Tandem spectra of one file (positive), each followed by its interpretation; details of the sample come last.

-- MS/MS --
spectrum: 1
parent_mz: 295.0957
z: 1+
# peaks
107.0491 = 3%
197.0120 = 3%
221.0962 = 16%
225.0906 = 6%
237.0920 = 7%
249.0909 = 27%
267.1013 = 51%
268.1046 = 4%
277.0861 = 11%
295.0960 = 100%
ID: The ion is C18H15O4+. Observed at 3.4 min.
Peaks:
- 107.0491 C7H7O+
- 221.0962 C16H13O+
- 225.0906 C15H13O2+
- 237.0920 C16H13O2+
- 249.0909 C17H13O2+
- 267.1013 C17H15O3+
- 277.0861 C18H13O3+
- 295.0960 precursor

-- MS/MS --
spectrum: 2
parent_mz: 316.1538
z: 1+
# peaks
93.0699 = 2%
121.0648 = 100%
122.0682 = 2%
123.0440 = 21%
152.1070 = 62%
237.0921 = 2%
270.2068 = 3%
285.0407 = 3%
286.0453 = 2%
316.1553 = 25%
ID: C18H22NO4+; most likely C18H21NO4 as [M+H]+. No structure assigned. Observed at 3.4 min.
Candidates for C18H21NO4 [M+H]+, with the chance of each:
- CN(CCc1ccc(O)cc1)C(=O)CCc1ccc(O)c(O)c1 (in silico): 0.20
- not listed: 0.80
Peaks:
- 121.0648 C8H9O+
- 123.0440 C7H7O2+
- 152.1070 C9H14NO+
- 316.1553 precursor

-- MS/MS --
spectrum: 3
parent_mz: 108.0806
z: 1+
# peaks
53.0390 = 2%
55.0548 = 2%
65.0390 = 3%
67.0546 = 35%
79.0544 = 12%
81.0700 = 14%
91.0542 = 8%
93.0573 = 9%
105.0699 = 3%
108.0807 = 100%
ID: The ion is C7H10N+. Observed at 3.4 min.
Peaks:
- 53.0390 C4H5+
- 55.0548 C4H7+
- 65.0390 C5H5+
- 67.0546 C5H7+
- 79.0544 C6H7+
- 81.0700 C6H9+
- 91.0542 C7H7+
- 93.0573 C6H7N+•
- 108.0807 precursor

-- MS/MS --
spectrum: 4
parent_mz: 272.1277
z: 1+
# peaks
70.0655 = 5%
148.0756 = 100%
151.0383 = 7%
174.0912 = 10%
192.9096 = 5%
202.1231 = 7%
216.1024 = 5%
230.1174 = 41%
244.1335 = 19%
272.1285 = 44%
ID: The ion is C16H18NO3+. Observed at 3.5 min.
Peaks:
- 70.0655 C4H8N+
- 148.0756 C9H10NO+
- 151.0383 C8H7O3+
- 174.0912 C11H12NO+
- 202.1231 C13H16NO+
- 216.1024 C13H14NO2+
- 230.1174 C14H16NO2+
- 244.1335 C15H18NO2+
- 272.1285 precursor

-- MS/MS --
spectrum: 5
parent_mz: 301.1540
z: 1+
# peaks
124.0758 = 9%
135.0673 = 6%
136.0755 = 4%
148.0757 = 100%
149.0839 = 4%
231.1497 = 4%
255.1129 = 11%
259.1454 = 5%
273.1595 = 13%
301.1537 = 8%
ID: The ion is C17H21N2O3+. Observed at 3.5 min.
Peaks:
- 124.0758 C7H10NO+
- 136.0755 C8H10NO+
- 148.0757 C9H10NO+
- 255.1129 C15H15N2O2+
- 273.1595 C16H21N2O2+
- 301.1537 precursor

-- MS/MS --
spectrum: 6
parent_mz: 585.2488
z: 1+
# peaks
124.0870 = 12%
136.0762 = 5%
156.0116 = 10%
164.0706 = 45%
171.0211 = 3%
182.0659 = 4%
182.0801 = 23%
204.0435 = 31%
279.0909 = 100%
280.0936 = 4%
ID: Unknown. Observed at 3.5 min.

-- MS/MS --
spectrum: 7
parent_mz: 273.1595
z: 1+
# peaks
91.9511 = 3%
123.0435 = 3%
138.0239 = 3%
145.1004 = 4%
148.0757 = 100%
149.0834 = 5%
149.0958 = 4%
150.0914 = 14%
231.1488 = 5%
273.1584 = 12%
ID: Best formula C16H20N2O2 as [M+H]+; not identified further. Observed at 3.5 min.
Peaks:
- 145.1004 C11H13+
- 148.0757 C9H10NO+
- 150.0914 C9H12NO+
- 231.1488 C14H19N2O+
- 273.1584 precursor

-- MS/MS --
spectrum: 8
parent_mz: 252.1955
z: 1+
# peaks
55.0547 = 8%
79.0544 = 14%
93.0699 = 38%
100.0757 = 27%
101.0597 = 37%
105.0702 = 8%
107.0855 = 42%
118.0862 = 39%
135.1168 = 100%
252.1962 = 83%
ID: The ion is C15H26NO2+. Observed at 3.6 min.
Peaks:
- 55.0547 C4H7+
- 79.0544 C6H7+
- 93.0699 C7H9+
- 100.0757 C5H10NO+
- 101.0597 C5H9O2+
- 105.0702 C8H9+
- 107.0855 C8H11+
- 118.0862 C5H12NO2+
- 135.1168 C10H15+
- 252.1962 precursor

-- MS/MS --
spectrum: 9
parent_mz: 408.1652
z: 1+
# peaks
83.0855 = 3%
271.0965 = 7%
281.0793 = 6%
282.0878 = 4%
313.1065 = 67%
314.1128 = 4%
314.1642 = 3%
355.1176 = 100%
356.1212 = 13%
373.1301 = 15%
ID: C20H26NO8+; most likely C20H22O8 as [M+NH4]+. No structure assigned. Observed at 3.6 min.
Candidates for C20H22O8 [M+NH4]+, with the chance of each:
- COc1cc(CCC(=O)O)cc(-c2cc(CCC(=O)O)cc(OC)c2O)c1O: 0.19
- not listed: 0.81
Peaks:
- 271.0965 C16H15O4+
- 313.1065 C18H17O5+
- 355.1176 C20H19O6+

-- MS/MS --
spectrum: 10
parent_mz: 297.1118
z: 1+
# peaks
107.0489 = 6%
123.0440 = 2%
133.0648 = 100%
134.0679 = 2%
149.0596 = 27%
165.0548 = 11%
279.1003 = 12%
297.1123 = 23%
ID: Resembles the [M+H-H2O]+ spectrum of Enterolactone (O=C1OCC(Cc2cccc(O)c2)C1Cc1cccc(O)c1, m/z 281.1172); the precursor differs by +O. Ion formula C18H17O4+. Probably an extra oxygen (hydroxylated or oxidized form); the site is not known. Treat the relationship as a lead only. Observed at 3.6 min.
Peaks:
- 107.0489 C7H7O+
- 123.0440 C7H7O2+
- 133.0648 C9H9O+
- 149.0596 C9H9O2+
- 165.0548 C9H9O3+
- 297.1123 precursor

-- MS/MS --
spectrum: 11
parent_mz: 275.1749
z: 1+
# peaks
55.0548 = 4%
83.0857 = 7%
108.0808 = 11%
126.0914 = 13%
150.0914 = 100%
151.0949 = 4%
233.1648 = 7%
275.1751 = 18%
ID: Ion formula probably C16H23N2O2+. Possibly formed in the source. Observed at 3.6 min.
Peaks:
- 55.0548 C4H7+
- 83.0857 C6H11+
- 108.0808 C7H10N+
- 126.0914 C7H12NO+
- 150.0914 C9H12NO+
- 233.1648 C14H21N2O+
- 275.1751 precursor

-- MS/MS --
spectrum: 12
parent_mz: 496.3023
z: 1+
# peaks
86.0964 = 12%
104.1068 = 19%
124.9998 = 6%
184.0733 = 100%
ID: Lipid PC 15:0 (C23H46NO8P, [M+H]+); chains and positions are not fixed. Observed at 3.7 min.
Peaks:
- 86.0964 C5H12N+
- 104.1068 C5H14NO+
- 124.9998 C2H6O4P+
- 184.0733 C5H15NO4P+

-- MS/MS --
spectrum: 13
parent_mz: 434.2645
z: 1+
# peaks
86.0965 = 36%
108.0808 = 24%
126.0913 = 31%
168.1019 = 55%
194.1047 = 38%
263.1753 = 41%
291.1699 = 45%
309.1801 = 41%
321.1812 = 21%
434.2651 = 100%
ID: The ion is C23H36N3O5+. Observed at 3.7 min.
Peaks:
- 86.0965 C5H12N+
- 108.0808 C7H10N+
- 126.0913 C7H12NO+
- 168.1019 C9H14NO2+
- 194.1047 C10H14N2O2+•
- 263.1753 C15H23N2O2+
- 291.1699 C16H23N2O3+
- 309.1801 C16H25N2O4+
- 321.1812 C17H25N2O4+
- 434.2651 precursor

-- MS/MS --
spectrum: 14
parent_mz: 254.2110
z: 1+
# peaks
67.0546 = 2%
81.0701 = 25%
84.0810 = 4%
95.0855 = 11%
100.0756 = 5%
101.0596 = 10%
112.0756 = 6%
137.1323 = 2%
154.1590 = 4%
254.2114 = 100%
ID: The ion is C15H28NO2+. Observed at 3.7 min.
Peaks:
- 67.0546 C5H7+
- 81.0701 C6H9+
- 84.0810 C5H10N+
- 95.0855 C7H11+
- 100.0756 C5H10NO+
- 101.0596 C5H9O2+
- 112.0756 C6H10NO+
- 137.1323 C10H17+
- 154.1590 C10H20N+
- 254.2114 precursor

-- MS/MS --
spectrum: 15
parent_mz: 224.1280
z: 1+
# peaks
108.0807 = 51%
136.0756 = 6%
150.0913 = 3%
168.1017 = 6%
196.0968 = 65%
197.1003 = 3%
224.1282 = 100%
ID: Ion formula probably C12H18NO3+. Observed at 3.7 min.
Peaks:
- 108.0807 C7H10N+
- 136.0756 C8H10NO+
- 150.0913 C9H12NO+
- 168.1017 C9H14NO2+
- 196.0968 C10H14NO3+
- 224.1282 precursor

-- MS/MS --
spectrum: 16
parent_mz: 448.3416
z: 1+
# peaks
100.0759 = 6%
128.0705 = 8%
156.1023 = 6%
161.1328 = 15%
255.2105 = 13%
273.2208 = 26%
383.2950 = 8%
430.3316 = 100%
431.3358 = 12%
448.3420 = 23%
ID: The ion is C27H46NO4+. Class: Steroids and steroid derivatives. Observed at 3.7 min.
Peaks:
- 100.0759 C5H10NO+
- 128.0705 C6H10NO2+
- 156.1023 C8H14NO2+
- 161.1328 C12H17+
- 255.2105 C19H27+
- 273.2208 C19H29O+
- 383.2950 C26H39O2+
- 430.3316 C27H44NO3+
- 448.3420 precursor

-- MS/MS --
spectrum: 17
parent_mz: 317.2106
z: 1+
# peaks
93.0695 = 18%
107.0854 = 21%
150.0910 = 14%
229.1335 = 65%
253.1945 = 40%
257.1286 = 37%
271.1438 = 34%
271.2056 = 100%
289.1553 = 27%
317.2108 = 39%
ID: The ion is C20H29O3+. Observed at 3.7 min.
Peaks:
- 93.0695 C7H9+
- 107.0854 C8H11+
- 253.1945 C19H25+
- 271.2056 C19H27O+
- 317.2108 precursor

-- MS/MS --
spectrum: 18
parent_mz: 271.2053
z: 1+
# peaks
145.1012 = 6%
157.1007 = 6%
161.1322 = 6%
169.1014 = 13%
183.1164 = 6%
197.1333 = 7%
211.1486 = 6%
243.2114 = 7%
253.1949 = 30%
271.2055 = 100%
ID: The ion is C19H27O+. Possibly an in-source product of scan 17. Observed at 3.7 min.
Peaks:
- 145.1012 C11H13+
- 157.1007 C12H13+
- 161.1322 C12H17+
- 169.1014 C13H13+
- 183.1164 C14H15+
- 197.1333 C15H17+
- 211.1486 C16H19+
- 243.2114 C18H27+
- 253.1949 C19H25+
- 271.2055 precursor

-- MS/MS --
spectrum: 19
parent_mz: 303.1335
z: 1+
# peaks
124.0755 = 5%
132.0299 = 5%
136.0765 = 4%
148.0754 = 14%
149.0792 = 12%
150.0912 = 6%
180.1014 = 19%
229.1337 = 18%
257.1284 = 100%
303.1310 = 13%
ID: C16H19N2O4+; most likely C16H18N2O4 as [M+H]+. No structure assigned. Observed at 3.8 min.
Candidates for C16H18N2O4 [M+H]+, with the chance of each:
- C=CC1=C(C)C(=CC2=C(C)C(CCC(=O)O)C(=O)N2)NC1=O: 0.17
- not listed: 0.83
Peaks:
- 124.0755 C7H10NO+
- 132.0299 C4H6NO4+
- 148.0754 C9H10NO+
- 150.0912 C9H12NO+
- 180.1014 C10H14NO2+
- 229.1337 C14H17N2O+
- 257.1284 C15H17N2O2+
- 303.1310 precursor

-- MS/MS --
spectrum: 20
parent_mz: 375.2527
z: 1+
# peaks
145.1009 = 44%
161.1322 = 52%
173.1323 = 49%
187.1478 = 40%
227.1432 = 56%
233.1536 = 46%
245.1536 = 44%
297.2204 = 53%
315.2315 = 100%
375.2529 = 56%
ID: The ion is C23H35O4+. Observed at 3.8 min.
Peaks:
- 145.1009 C11H13+
- 161.1322 C12H17+
- 173.1323 C13H17+
- 187.1478 C14H19+
- 227.1432 C16H19O+
- 233.1536 C15H21O2+
- 245.1536 C16H21O2+
- 297.2204 C21H29O+
- 315.2315 C21H31O2+
- 375.2529 precursor

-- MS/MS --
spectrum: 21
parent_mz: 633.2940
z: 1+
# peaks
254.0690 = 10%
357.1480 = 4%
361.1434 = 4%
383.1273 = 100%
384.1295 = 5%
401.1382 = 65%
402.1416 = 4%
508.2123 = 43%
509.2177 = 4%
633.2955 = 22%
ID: No annotation. Observed at 3.8 min.

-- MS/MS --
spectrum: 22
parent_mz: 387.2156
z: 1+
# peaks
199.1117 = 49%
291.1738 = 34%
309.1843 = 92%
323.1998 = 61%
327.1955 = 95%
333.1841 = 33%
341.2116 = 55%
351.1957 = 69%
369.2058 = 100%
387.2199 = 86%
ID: Unassigned. Observed at 3.9 min.

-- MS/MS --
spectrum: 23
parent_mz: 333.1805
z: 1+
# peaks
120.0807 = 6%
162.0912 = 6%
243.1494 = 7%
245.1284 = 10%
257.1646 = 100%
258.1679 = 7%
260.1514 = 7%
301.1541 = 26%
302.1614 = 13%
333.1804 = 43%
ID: C18H25N2O4+; most likely C18H24N2O4 as [M+H]+. No structure assigned. Observed at 3.9 min.
Peaks:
- 120.0807 C8H10N+
- 162.0912 C10H12NO+
- 243.1494 C15H19N2O+
- 245.1284 C14H17N2O2+
- 257.1646 C16H21N2O+
- 301.1541 C17H21N2O3+
- 302.1614 C17H22N2O3+•
- 333.1804 precursor

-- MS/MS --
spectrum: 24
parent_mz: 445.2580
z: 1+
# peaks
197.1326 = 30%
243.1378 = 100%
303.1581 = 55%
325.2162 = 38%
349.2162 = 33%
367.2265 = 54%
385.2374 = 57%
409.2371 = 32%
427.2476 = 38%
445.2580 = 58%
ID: The ion is C26H37O6+. Observed at 3.9 min.
Peaks:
- 197.1326 C15H17+
- 243.1378 C16H19O2+
- 303.1581 C18H23O4+
- 325.2162 C22H29O2+
- 349.2162 C24H29O2+
- 367.2265 C24H31O3+
- 385.2374 C24H33O4+
- 409.2371 C26H33O4+
- 427.2476 C26H35O5+
- 445.2580 precursor

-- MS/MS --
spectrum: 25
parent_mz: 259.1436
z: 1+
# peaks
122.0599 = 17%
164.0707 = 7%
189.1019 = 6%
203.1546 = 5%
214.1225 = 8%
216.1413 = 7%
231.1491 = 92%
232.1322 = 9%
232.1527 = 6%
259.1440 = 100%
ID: The ion is C15H19N2O2+. Observed at 3.9 min.
Peaks:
- 122.0599 C7H8NO+
- 164.0707 C9H10NO2+
- 189.1019 C11H13N2O+
- 203.1546 C13H19N2+
- 214.1225 C14H16NO+
- 231.1491 C14H19N2O+
- 232.1322 C14H18NO2+
- 259.1440 precursor

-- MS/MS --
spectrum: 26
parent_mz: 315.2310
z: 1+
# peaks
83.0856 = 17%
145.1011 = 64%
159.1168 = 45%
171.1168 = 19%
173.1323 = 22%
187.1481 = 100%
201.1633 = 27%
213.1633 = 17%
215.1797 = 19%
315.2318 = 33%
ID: The ion is C21H31O2+. Observed at 3.9 min.
Peaks:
- 83.0856 C6H11+
- 145.1011 C11H13+
- 159.1168 C12H15+
- 171.1168 C13H15+
- 173.1323 C13H17+
- 187.1481 C14H19+
- 201.1633 C15H21+
- 213.1633 C16H21+
- 215.1797 C16H23+
- 315.2318 precursor

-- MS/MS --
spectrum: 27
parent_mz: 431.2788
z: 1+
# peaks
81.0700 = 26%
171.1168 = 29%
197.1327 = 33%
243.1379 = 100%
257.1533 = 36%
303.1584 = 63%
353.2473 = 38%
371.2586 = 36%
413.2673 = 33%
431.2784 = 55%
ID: The ion is C26H39O5+. Observed at 3.9 min.
Peaks:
- 81.0700 C6H9+
- 171.1168 C13H15+
- 197.1327 C15H17+
- 243.1379 C16H19O2+
- 257.1533 C17H21O2+
- 303.1584 C18H23O4+
- 353.2473 C24H33O2+
- 371.2586 C24H35O3+
- 413.2673 C26H37O4+
- 431.2784 precursor

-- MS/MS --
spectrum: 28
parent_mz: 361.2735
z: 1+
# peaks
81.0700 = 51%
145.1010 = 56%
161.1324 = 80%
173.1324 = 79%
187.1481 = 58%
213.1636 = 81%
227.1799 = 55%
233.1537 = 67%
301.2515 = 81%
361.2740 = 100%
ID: The ion is C23H37O3+. Observed at 3.9 min.
Peaks:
- 81.0700 C6H9+
- 145.1010 C11H13+
- 161.1324 C12H17+
- 173.1324 C13H17+
- 187.1481 C14H19+
- 213.1636 C16H21+
- 227.1799 C17H23+
- 233.1537 C15H21O2+
- 301.2515 C21H33O+
- 361.2740 precursor

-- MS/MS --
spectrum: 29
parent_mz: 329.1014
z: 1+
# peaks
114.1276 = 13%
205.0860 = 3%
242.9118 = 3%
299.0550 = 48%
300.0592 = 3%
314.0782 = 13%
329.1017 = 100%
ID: C18H17O6+; most likely C18H16O6 as [M+H]+. No structure assigned. Class: Flavonoids. Observed at 4.0 min.
Candidates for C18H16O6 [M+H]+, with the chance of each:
- COc1cc(OC)c2c(=O)cc(-c3ccc(O)cc3)oc2c1OC (in silico): 0.20
- 2-(4-hydroxyphenyl)-6,7,8-trimethoxychromen-4-one, COc1cc2c(=O)cc(-c3ccc(O)cc3)oc2c(OC)c1OC: 0.03
- not listed: 0.77
Peaks:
- 205.0860 C12H13O3+
- 299.0550 C16H11O6+
- 314.0782 C17H14O6+•
- 329.1017 precursor

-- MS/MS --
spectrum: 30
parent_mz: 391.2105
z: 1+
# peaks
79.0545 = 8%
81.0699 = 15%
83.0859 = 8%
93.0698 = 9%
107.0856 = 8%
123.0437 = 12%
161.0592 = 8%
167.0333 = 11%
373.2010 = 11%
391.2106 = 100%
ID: The ion is C22H31O6+. Observed at 4.0 min.
Candidates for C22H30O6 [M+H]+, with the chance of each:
- COc1cc(O)cc2c1C(=O)OC2CCCCC1CCCC2(CCC(C)O2)O1: 0.17
- CC1CCC2(CCCC(CCCCCC3OC(=O)c4c(O)cc(O)cc43)O2)O1 (in silico): 0.07
- Phlebiachrysoic acid A, COC1=CC(=O)C(O)=C(CCCCCCCC=CCCCC=CC(=O)O)C1=O: 0.05
- CC(=O)CCC(=O)CCCCCCCCCC1OC(=O)c2c(O)cc(O)cc21 (in silico): 0.03
- not listed: 0.68
Peaks:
- 79.0545 C6H7+
- 81.0699 C6H9+
- 83.0859 C6H11+
- 93.0698 C7H9+
- 107.0856 C8H11+
- 123.0437 C7H7O2+
- 161.0592 C10H9O2+
- 167.0333 C8H7O4+
- 373.2010 C22H29O5+
- 391.2106 precursor

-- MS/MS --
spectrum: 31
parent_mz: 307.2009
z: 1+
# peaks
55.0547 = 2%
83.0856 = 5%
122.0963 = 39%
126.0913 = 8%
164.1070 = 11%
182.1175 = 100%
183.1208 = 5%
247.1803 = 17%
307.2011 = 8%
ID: Ion formula probably C17H27N2O3+. Observed at 4.1 min.
Peaks:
- 83.0856 C6H11+
- 122.0963 C8H12N+
- 126.0913 C7H12NO+
- 164.1070 C10H14NO+
- 182.1175 C10H16NO2+
- 247.1803 C15H23N2O+
- 307.2011 precursor

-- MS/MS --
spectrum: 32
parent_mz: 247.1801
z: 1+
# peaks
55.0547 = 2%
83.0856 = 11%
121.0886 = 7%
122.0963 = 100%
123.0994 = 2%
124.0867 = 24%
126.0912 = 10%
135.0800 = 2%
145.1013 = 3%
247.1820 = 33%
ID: The ion is C15H23N2O+. Observed at 4.1 min.
Peaks:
- 83.0856 C6H11+
- 122.0963 C8H12N+
- 126.0912 C7H12NO+
- 247.1820 precursor

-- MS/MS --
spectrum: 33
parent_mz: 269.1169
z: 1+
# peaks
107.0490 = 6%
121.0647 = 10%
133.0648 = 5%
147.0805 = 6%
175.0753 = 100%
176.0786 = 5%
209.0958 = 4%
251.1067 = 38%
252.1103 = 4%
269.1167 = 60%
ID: The ion is C17H17O3+. Observed at 4.1 min.
Peaks:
- 107.0490 C7H7O+
- 121.0647 C8H9O+
- 133.0648 C9H9O+
- 147.0805 C10H11O+
- 175.0753 C11H11O2+
- 251.1067 C17H15O2+
- 269.1167 precursor

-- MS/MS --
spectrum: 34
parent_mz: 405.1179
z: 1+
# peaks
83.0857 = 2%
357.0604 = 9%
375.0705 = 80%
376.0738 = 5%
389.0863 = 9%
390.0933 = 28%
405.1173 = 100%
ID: C20H21O9+; most likely C20H20O9 as [M+H]+. No structure assigned. Class: Flavonoids. Observed at 4.2 min.
Peaks:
- 357.0604 C18H13O8+
- 375.0705 C18H15O9+
- 389.0863 C19H17O9+
- 390.0933 C19H18O9+•
- 405.1173 precursor

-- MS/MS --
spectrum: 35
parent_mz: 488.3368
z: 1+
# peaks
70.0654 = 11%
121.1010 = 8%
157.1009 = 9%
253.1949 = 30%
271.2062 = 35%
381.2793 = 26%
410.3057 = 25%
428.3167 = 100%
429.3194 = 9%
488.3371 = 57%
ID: The ion is C29H46NO5+. Class: Steroids and steroid derivatives. Observed at 4.2 min.
Peaks:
- 70.0654 C4H8N+
- 121.1010 C9H13+
- 157.1009 C12H13+
- 253.1949 C19H25+
- 271.2062 C19H27O+
- 381.2793 C26H37O2+
- 410.3057 C27H40NO2+
- 428.3167 C27H42NO3+
- 488.3371 precursor

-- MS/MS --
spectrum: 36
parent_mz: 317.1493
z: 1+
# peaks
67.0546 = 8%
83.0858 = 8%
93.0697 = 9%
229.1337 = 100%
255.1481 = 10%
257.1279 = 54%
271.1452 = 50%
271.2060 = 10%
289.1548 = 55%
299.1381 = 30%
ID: C17H21N2O4+; most likely C17H20N2O4 as [M+H]+. No structure assigned. Class: Tetrapyrroles and derivatives. Observed at 4.2 min.
Candidates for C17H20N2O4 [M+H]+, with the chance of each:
- CCC1=C(C)C(=O)NC1=Cc1[nH]c(C=O)c(CCC(=O)O)c1C (in silico): 0.11
- CCC1=C(C)C(=Cc2[nH]c(C=O)c(CCC(=O)O)c2C)NC1=O (in silico): 0.05
- not listed: 0.84
Peaks:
- 67.0546 C5H7+
- 83.0858 C6H11+
- 93.0697 C7H9+
- 229.1337 C14H17N2O+
- 255.1481 C16H19N2O+
- 257.1279 C15H17N2O2+
- 271.1452 C16H19N2O2+
- 289.1548 C16H21N2O3+
- 299.1381 C17H19N2O3+

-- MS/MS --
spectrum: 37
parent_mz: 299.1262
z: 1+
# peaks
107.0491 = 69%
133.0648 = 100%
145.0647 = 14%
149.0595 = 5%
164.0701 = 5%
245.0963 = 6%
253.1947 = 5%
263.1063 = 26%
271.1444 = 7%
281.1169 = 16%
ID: Level 2: Enterolactone | C18H18O4 | [M+H]+ | O=C1OCC(Cc2cccc(O)c2)C1Cc1cccc(O)c1 Regioisomers cannot be ruled out by MS2. Observed at 4.3 min.
Peaks:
- 107.0491 C7H7O+
- 133.0648 C9H9O+
- 145.0647 C10H9O+
- 149.0595 C9H9O2+
- 245.0963 C18H13O+
- 263.1063 C18H15O2+
- 281.1169 C18H17O3+

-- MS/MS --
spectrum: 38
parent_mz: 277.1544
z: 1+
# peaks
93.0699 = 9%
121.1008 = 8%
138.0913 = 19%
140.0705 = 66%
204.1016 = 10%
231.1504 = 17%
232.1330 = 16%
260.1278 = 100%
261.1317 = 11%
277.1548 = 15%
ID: The ion is C15H21N2O3+. Observed at 4.3 min.
Peaks:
- 93.0699 C7H9+
- 121.1008 C9H13+
- 138.0913 C8H12NO+
- 140.0705 C7H10NO2+
- 204.1016 C12H14NO2+
- 232.1330 C14H18NO2+
- 260.1278 C15H18NO3+
- 277.1548 precursor

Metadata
Organism or sample type: Homo sapiens
Instrument: Q Exactive
Preparation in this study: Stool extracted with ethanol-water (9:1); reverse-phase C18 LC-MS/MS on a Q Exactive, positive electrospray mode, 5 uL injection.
Time: visit 2
Material: stool
Method: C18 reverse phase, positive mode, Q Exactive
Treatment: sleep restriction/sleep loss
Extract: ethanol-water (9:1)
Study: ONR Primary - Stool
